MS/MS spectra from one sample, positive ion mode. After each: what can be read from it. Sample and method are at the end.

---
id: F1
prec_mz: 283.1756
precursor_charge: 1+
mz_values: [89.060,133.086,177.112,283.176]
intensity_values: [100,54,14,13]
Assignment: Neutral formula C12H26O7 ([M+H]+); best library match Hexaethylene glycol, SMILES O(CCO)CCOCCOCCOCCOCCO. (Organic oxygen compounds / Organooxygen compounds). Observed at 1.7 min.
Fragment ions: 89.060 C4H9O2+; 133.086 C6H13O3+; 177.112 C8H17O4+; 283.176 C12H27O7+ (precursor)

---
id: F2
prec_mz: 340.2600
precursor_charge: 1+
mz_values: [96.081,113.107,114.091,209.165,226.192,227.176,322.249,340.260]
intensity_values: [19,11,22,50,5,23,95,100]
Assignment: Composition C18H34N3O3+; not identified further. Class: Lactams. Estimated probability 0.99. Observed at 2.0 min.
Fragment ions: 96.081 C6H10N+; 113.107 C6H13N2+; 114.091 C6H12NO+; 209.165 C12H21N2O+; 226.192 C12H24N3O+; 227.176 C12H23N2O2+; 322.249 C18H32N3O2+ loss of H2O; 340.260 C18H34N3O3+ (precursor)

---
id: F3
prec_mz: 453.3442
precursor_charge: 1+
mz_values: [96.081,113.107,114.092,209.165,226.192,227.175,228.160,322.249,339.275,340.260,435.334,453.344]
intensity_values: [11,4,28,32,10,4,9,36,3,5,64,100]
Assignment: Composition C24H45N4O4+; not identified further. Class: Lactams. Estimated probability 0.99. Observed at 2.3 min.
Fragment ions: 96.081 C6H10N+; 113.107 C6H13N2+; 114.092 C6H12NO+; 209.165 C12H21N2O+; 226.192 C12H24N3O+; 227.175 C12H23N2O2+; 228.160 C12H22NO3+; 322.249 C18H32N3O2+; 339.275 C18H35N4O2+; 340.260 C18H34N3O3+; 435.334 C24H43N4O3+ loss of H2O; 453.344 C24H45N4O4+ (precursor)

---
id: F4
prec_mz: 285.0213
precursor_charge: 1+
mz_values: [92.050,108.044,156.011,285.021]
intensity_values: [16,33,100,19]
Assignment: C10H9ClN4O2S, seen as [M+H]+. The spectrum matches Sulfachloropyridazine, Nc1ccc(S(=O)(=O)Nc2ccc(Cl)nn2)cc1 (MSI level 2). Belongs to Benzenoids > Benzene and substituted derivatives. Observed at 2.5 min.
Fragment ions: 92.050 C6H6N+; 108.044 C6H6NO+; 156.011 C6H6NO2S+; 285.021 C10H10ClN4O2S+ (precursor)

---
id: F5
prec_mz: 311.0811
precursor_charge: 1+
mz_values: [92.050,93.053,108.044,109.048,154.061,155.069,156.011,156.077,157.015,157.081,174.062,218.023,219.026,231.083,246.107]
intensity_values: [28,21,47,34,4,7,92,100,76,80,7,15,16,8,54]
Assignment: Composition C12H15N4O4S+; not identified further. Class: Benzene and substituted derivatives. Estimated probability 1.00. Observed at 3.1 min.
Fragment ions: 92.050 C6H6N+; 108.044 C6H6NO+; 154.061 C6H8N3O2+; 156.011 C6H6NO2S+; 156.077 C6H10N3O2+; 218.023 C6H8N3O4S+ loss of C6H7N

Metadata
Mass spectrometer: Q Exactive
Preparation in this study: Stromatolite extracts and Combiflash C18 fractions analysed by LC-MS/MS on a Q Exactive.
Run details: run type: pooled QC
Dataset: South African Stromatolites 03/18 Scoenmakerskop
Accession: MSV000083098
